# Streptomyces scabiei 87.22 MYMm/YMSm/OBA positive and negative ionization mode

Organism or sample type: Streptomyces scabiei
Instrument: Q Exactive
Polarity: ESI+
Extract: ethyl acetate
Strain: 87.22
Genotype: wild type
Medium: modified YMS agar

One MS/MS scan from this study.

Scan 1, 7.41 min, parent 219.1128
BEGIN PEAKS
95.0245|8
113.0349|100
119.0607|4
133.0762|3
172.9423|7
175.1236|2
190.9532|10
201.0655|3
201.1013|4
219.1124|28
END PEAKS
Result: Ion C12H15N2O2+, likely [M+H]+ of C12H14N2O2; structure open. Confidence 0.84.
Assigned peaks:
  95.0245: C4H3N2O+
  113.0349: C4H5N2O2+
  119.0607: C7H7N2+
  219.1124: precursor
